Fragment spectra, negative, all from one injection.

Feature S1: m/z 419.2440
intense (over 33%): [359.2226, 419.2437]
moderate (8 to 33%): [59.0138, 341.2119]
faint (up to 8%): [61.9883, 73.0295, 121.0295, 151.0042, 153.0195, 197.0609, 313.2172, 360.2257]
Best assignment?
Ion formula C24H35O6-; adduct and structure open. Collision energy 27.5.
Peak formulas, by exact mass: 59.0138 C2H3O2-; 73.0295 C3H5O2-; 121.0295 C7H5O2-; 153.0195 C7H5O4-; 197.0609 C13H9O2-; 313.2172 C21H29O2- (C3H6O4 lost); 341.2119 C22H29O3- (C2H6O3 lost); 359.2226 C22H31O4- (C2H4O2 lost); 419.2437 C24H35O6- (precursor)

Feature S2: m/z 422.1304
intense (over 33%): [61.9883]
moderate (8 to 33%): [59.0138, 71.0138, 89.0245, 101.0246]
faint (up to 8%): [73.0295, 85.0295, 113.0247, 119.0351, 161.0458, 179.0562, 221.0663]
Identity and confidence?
Level 4: C16H24NO12-. Collision energy 27.5.
Peak formulas, by exact mass: 59.0138 C2H3O2-; 71.0138 C3H3O2-; 85.0295 C4H5O2-; 89.0245 C3H5O3-; 101.0246 C4H5O3-; 113.0247 C5H5O3-; 119.0351 C4H7O4-; 161.0458 C6H9O5-; 179.0562 C6H11O6-

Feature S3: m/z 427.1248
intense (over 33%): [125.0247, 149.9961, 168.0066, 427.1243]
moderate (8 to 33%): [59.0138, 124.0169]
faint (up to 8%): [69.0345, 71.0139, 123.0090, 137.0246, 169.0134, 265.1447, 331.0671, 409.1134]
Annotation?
C19H23O11-; most likely C19H24O11 as [M-H]-. No structure assigned. Collision energy 27.5.
Peak formulas, by exact mass: 59.0138 C2H3O2-; 71.0139 C3H3O2-; 124.0169 C6H4O3-•; 125.0247 C6H5O3-; 137.0246 C7H5O3-; 168.0066 C7H4O5-•; 169.0134 C7H5O5-; 331.0671 C13H15O10- (C6H8O lost); 409.1134 C19H21O10- (H2O lost); 427.1243 C19H23O11- (precursor)

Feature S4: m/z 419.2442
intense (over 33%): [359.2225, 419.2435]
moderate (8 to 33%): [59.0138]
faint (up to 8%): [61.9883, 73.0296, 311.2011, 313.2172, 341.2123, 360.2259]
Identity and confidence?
Ion formula C24H35O6-; adduct and structure open. Collision energy 27.5.
Peak formulas, by exact mass: 59.0138 C2H3O2-; 313.2172 C21H29O2- (C3H6O4 lost); 341.2123 C22H29O3- (C2H6O3 lost); 359.2225 C22H31O4- (C2H4O2 lost); 419.2435 C24H35O6- (precursor)

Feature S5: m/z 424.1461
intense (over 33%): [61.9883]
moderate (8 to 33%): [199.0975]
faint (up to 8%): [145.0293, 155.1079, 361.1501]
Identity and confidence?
The ion is best explained as C16H26NO12-. Collision energy 27.5.
Peak formulas, by exact mass: 155.1079 C9H15O2-; 199.0975 C10H15O4-

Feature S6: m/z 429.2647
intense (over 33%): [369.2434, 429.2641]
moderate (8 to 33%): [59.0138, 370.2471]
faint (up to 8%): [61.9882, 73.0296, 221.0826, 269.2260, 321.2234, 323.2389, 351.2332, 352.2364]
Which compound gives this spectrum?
Ion formula C26H37O5-; adduct and structure open. Likely class: Steroids and steroid derivatives. Collision energy 27.5.
Peak formulas, by exact mass: 59.0138 C2H3O2-; 73.0296 C3H5O2-; 221.0826 C12H13O4-; 323.2389 C23H31O- (C3H6O4 lost); 351.2332 C24H31O2- (C2H6O3 lost); 369.2434 C24H33O3- (C2H4O2 lost); 429.2641 C26H37O5- (precursor)

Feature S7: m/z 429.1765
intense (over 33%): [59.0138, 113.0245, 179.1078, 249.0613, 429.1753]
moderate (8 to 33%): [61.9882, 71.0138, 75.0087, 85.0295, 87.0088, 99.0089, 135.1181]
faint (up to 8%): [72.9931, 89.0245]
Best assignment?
Ion formula C20H29O10-; adduct and structure open. Collision energy 27.5.
Peak formulas, by exact mass: 59.0138 C2H3O2-; 71.0138 C3H3O2-; 72.9931 C2HO3-; 75.0087 C2H3O3-; 85.0295 C4H5O2-; 87.0088 C3H3O3-; 89.0245 C3H5O3-; 99.0089 C4H3O3-; 113.0245 C5H5O3-; 135.1181 C10H15-; 179.1078 C11H15O2-; 249.0613 C9H13O8- (C11H16O2 lost); 429.1753 C20H29O10- (precursor)

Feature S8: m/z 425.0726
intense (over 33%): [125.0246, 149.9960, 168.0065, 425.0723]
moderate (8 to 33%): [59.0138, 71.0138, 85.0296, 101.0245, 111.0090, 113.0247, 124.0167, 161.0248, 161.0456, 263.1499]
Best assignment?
Level 4: C18H17O12-. Collision energy 27.5.
Peak formulas, by exact mass: 59.0138 C2H3O2-; 71.0138 C3H3O2-; 85.0296 C4H5O2-; 101.0245 C4H5O3-; 111.0090 C5H3O3-; 113.0247 C5H5O3-; 124.0167 C6H4O3-•; 125.0246 C6H5O3-; 161.0248 C9H5O3-; 161.0456 C6H9O5-; 168.0065 C7H4O5-•; 425.0723 C18H17O12- (precursor)

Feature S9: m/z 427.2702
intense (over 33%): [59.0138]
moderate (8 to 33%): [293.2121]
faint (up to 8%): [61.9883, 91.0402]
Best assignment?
Ion formula C23H39O7-; adduct and structure open. Collision energy 27.5.
Peak formulas, by exact mass: 59.0138 C2H3O2-; 293.2121 C18H29O3- (C5H10O4 lost)

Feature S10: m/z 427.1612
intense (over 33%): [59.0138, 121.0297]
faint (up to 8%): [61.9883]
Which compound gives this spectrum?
Ion formula C20H27O10-; adduct and structure open. Collision energy 27.5.
Peak formulas, by exact mass: 59.0138 C2H3O2-; 121.0297 C7H5O2-

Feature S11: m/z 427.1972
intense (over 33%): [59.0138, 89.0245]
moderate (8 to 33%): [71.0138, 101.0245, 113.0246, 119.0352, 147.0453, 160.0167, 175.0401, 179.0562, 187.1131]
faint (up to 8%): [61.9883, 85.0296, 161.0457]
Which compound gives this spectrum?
Ion formula C21H31O9-; adduct and structure open. Collision energy 27.5.
Peak formulas, by exact mass: 59.0138 C2H3O2-; 71.0138 C3H3O2-; 85.0296 C4H5O2-; 89.0245 C3H5O3-; 101.0245 C4H5O3-; 113.0246 C5H5O3-; 119.0352 C4H7O4-; 147.0453 C9H7O2-; 161.0457 C6H9O5-; 175.0401 C10H7O3-; 179.0562 C6H11O6-; 187.1131 C13H15O-

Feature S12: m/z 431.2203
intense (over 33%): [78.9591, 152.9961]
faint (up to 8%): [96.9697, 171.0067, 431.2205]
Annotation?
[M-H]- of LPA 18:3, C21H37O7P. Collision energy 27.5.
Peak formulas, by exact mass: 78.9591 O3P-; 96.9697 H2O4P-; 152.9961 C3H6O5P-; 171.0067 C3H8O6P-; 431.2205 C21H36O7P- (precursor)

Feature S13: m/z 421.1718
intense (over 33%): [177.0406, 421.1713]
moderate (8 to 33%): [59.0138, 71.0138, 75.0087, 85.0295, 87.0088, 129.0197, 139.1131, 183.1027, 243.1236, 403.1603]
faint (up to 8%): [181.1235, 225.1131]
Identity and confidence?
Ion formula C18H29O11-; adduct and structure open. Collision energy 27.5.
Peak formulas, by exact mass: 59.0138 C2H3O2-; 71.0138 C3H3O2-; 75.0087 C2H3O3-; 85.0295 C4H5O2-; 87.0088 C3H3O3-; 129.0197 C5H5O4-; 139.1131 C9H15O-; 177.0406 C6H9O6-; 181.1235 C11H17O2-; 183.1027 C10H15O3-; 225.1131 C12H17O4- (C6H12O7 lost); 243.1236 C12H19O5- (C6H10O6 lost); 403.1603 C18H27O10- (H2O lost); 421.1713 C18H29O11- (precursor)

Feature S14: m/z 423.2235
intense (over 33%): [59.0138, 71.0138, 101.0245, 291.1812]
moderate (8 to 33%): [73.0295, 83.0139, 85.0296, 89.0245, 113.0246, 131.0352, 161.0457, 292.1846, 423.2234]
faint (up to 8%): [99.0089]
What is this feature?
Ion formula C19H35O10-; adduct and structure open. Likely class: Fatty Acyls. Collision energy 27.5.
Peak formulas, by exact mass: 59.0138 C2H3O2-; 71.0138 C3H3O2-; 73.0295 C3H5O2-; 83.0139 C4H3O2-; 85.0296 C4H5O2-; 89.0245 C3H5O3-; 99.0089 C4H3O3-; 101.0245 C4H5O3-; 113.0246 C5H5O3-; 131.0352 C5H7O4-; 161.0457 C6H9O5-; 291.1812 C14H27O6- (C5H8O4 lost); 423.2234 C19H35O10- (precursor)

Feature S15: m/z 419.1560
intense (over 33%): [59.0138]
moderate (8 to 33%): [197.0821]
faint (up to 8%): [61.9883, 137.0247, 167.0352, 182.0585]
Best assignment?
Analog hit: 2-[(4-hydroxy-3,5-dimethoxyphenyl)methoxy]-6-(hydroxymethyl)oxane-3,4,5-triol | COc1cc(COC2OC(CO)C(O)C(O)C2O)cc(OC)c1O | [M+CH3COO]- | delta +14.0157 | +CH2. Ion C18H27O11-, neutral C16H24O9. Reads as one more CH2 (methylated form or homolog). The link is tentative. Collision energy 27.5.
Peak formulas, by exact mass: 59.0138 C2H3O2-; 167.0352 C8H7O4-; 197.0821 C10H13O4-

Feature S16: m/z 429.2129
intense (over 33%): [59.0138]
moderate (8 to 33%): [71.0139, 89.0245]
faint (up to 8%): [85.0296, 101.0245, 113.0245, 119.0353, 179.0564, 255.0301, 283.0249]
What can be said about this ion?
Ion formula C21H33O9-; adduct and structure open. Collision energy 27.5.
Peak formulas, by exact mass: 59.0138 C2H3O2-; 71.0139 C3H3O2-; 89.0245 C3H5O3-; 101.0245 C4H5O3-; 113.0245 C5H5O3-; 119.0353 C4H7O4-; 179.0564 C6H11O6-

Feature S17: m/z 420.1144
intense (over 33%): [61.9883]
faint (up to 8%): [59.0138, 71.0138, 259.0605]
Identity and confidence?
Precursor ion composition C16H22NO12-; no structure assigned. Collision energy 27.5.
Peak formulas, by exact mass: 59.0138 C2H3O2-

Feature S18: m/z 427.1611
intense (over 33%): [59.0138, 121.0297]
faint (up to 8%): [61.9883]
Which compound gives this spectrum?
Ion formula C20H27O10-; adduct and structure open. Collision energy 27.5.
Peak formulas, by exact mass: 59.0138 C2H3O2-; 121.0297 C7H5O2-

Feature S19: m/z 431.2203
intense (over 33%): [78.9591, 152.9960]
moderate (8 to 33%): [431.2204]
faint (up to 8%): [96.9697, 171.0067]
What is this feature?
[M-H]- of LPA 18:3, C21H37O7P. Collision energy 27.5.
Peak formulas, by exact mass: 78.9591 O3P-; 96.9697 H2O4P-; 152.9960 C3H6O5P-; 431.2204 C21H36O7P- (precursor)

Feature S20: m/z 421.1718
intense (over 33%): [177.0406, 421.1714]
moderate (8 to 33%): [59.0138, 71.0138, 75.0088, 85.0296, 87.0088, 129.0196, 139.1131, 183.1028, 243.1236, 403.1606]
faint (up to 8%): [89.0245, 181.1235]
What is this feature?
Ion formula C18H29O11-; adduct and structure open. Collision energy 27.5.
Peak formulas, by exact mass: 59.0138 C2H3O2-; 71.0138 C3H3O2-; 75.0088 C2H3O3-; 85.0296 C4H5O2-; 87.0088 C3H3O3-; 89.0245 C3H5O3-; 129.0196 C5H5O4-; 139.1131 C9H15O-; 177.0406 C6H9O6-; 181.1235 C11H17O2-; 183.1028 C10H15O3-; 243.1236 C12H19O5- (C6H10O6 lost); 403.1606 C18H27O10- (H2O lost); 421.1714 C18H29O11- (precursor)

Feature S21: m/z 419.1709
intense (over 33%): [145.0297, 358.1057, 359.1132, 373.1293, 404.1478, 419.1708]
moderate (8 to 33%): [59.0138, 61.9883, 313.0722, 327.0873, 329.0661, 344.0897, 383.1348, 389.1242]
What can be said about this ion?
[M-H]- of C22H28O8. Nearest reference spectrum Lyoniresinol, O(C)c1c(O)c(OC)cc2c1C(c1cc(OC)c(O)c(OC)c1)C(CO)C(CO)C2; the fit is partial, so an isomer is as likely. Belongs to Aryltetralin lignans. Collision energy 27.5.
Peak formulas, by exact mass: 344.0897 C18H16O7-•; 358.1057 C19H18O7-•; 359.1132 C19H19O7- (C3H8O lost); 373.1293 C20H21O7- (C2H6O lost); 389.1242 C20H21O8- (C2H6 lost); 404.1478 C21H24O8-•; 419.1708 C22H27O8- (precursor)

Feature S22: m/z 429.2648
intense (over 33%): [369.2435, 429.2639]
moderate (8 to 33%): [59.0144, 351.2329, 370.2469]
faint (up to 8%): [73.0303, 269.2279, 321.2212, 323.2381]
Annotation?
Ion formula C26H37O5-; adduct and structure open. Likely class: Steroids and steroid derivatives. Collision energy 27.5.
Peak formulas, by exact mass: 59.0144 C2H3O2-; 323.2381 C23H31O- (C3H6O4 lost); 351.2329 C24H31O2- (C2H6O3 lost); 369.2435 C24H33O3- (C2H4O2 lost); 429.2639 C26H37O5- (precursor)

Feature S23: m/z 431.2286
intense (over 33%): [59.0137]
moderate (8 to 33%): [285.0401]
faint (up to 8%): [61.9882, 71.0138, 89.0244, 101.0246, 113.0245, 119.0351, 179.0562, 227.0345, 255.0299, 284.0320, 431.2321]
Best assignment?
C21H35O9-; most likely C21H36O9 as [M-H]-. No structure assigned. Collision energy 27.5.
Peak formulas, by exact mass: 59.0137 C2H3O2-; 71.0138 C3H3O2-; 89.0244 C3H5O3-; 431.2321 C21H35O9- (precursor)

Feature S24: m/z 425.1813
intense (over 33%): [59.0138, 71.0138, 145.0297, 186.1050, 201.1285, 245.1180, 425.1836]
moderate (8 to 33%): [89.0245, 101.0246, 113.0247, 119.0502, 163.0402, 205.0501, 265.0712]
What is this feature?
C21H29O9-; most likely C21H30O9 as [M-H]-. No structure assigned. Likely class: Prenol lipids. Collision energy 27.5.
Peak formulas, by exact mass: 59.0138 C2H3O2-; 71.0138 C3H3O2-; 89.0245 C3H5O3-; 101.0246 C4H5O3-; 113.0247 C5H5O3-; 119.0502 C8H7O-; 145.0297 C9H5O2-; 163.0402 C9H7O3-; 186.1050 C13H14O-•; 201.1285 C14H17O-; 205.0501 C11H9O4-; 245.1180 C15H17O3- (C6H12O6 lost); 265.0712 C13H13O6- (C8H16O3 lost); 425.1836 C21H29O9- (precursor)

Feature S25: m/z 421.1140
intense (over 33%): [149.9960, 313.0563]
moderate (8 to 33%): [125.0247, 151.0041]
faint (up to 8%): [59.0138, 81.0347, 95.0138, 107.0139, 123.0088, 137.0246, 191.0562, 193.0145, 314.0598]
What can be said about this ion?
C20H21O10-; most likely C20H22O10 as [M-H]-. No structure assigned. Collision energy 27.5.
Peak formulas, by exact mass: 59.0138 C2H3O2-; 125.0247 C6H5O3-; 313.0563 C13H13O9- (C7H8O lost)

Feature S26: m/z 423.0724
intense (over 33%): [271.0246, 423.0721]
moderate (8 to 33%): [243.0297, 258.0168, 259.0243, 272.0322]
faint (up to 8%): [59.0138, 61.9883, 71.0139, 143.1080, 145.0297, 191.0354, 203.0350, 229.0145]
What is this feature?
Ion formula C22H15O9-; adduct and structure open. Collision energy 27.5.
Peak formulas, by exact mass: 59.0138 C2H3O2-; 71.0139 C3H3O2-; 145.0297 C9H5O2-; 191.0354 C10H7O4-; 203.0350 C11H7O4-; 243.0297 C13H7O5- (C9H8O4 lost); 259.0243 C13H7O6- (C9H8O3 lost); 272.0322 C14H8O6-•; 423.0721 C22H15O9- (precursor)

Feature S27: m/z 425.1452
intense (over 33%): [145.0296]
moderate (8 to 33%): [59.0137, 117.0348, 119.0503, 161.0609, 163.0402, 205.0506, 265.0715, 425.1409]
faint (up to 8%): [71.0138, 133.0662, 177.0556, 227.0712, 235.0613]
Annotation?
C20H25O10-; most likely C20H26O10 as [M-H]-. No structure assigned. Collision energy 27.5.
Peak formulas, by exact mass: 59.0137 C2H3O2-; 71.0138 C3H3O2-; 117.0348 C8H5O-; 119.0503 C8H7O-; 133.0662 C9H9O-; 145.0296 C9H5O2-; 161.0609 C10H9O2-; 163.0402 C9H7O3-; 177.0556 C10H9O3-; 205.0506 C11H9O4-; 227.0712 C14H11O3- (C6H14O7 lost); 235.0613 C12H11O5- (C8H14O5 lost); 265.0715 C13H13O6- (C7H12O4 lost); 425.1409 C20H25O10- (precursor)

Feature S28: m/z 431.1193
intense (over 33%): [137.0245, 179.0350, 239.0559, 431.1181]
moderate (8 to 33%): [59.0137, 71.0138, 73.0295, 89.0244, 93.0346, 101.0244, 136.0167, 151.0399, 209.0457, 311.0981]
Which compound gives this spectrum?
C18H23O12-; most likely C18H24O12 as [M-H]-. No structure assigned. Collision energy 27.5.
Peak formulas, by exact mass: 59.0137 C2H3O2-; 71.0138 C3H3O2-; 73.0295 C3H5O2-; 89.0244 C3H5O3-; 93.0346 C6H5O-; 101.0244 C4H5O3-; 136.0167 C7H4O3-•; 137.0245 C7H5O3-; 151.0399 C8H7O3-; 179.0350 C9H7O4-; 209.0457 C10H9O5-; 239.0559 C11H11O6- (C7H12O6 lost); 311.0981 C11H19O10- (C7H4O2 lost); 431.1181 C18H23O12- (precursor)

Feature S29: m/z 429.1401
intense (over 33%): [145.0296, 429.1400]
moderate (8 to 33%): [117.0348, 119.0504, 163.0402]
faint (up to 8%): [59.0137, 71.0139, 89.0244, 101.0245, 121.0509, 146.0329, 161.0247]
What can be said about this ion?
C19H25O11-; most likely C19H26O11 as [M-H]-. No structure assigned. Collision energy 27.5.
Peak formulas, by exact mass: 59.0137 C2H3O2-; 117.0348 C8H5O-; 119.0504 C8H7O-; 145.0296 C9H5O2-; 161.0247 C9H5O3-; 163.0402 C9H7O3-; 429.1400 C19H25O11- (precursor)
Ranked candidates for C19H26O11 [M-H]-: O=C(C=Cc1ccc(O)cc1)OCC1OC(OCC(O)C(O)CO)C(O)C(O)C1O (in silico) 0.09; O=C(C=Cc1ccc(O)cc1)OC1C(CO)OC(OCC(O)C(O)CO)C(O)C1O (in silico) 0.04; other 0.87

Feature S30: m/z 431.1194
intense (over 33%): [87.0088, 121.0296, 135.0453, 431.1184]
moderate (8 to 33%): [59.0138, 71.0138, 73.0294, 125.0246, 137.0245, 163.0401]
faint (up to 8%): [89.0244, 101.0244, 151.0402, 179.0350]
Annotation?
C18H23O12-; most likely C18H24O12 as [M-H]-. No structure assigned. Collision energy 27.5.
Peak formulas, by exact mass: 59.0138 C2H3O2-; 71.0138 C3H3O2-; 73.0294 C3H5O2-; 87.0088 C3H3O3-; 89.0244 C3H5O3-; 101.0244 C4H5O3-; 121.0296 C7H5O2-; 125.0246 C6H5O3-; 135.0453 C8H7O2-; 137.0245 C7H5O3-; 151.0402 C8H7O3-; 163.0401 C9H7O3-; 179.0350 C9H7O4-; 431.1184 C18H23O12- (precursor)
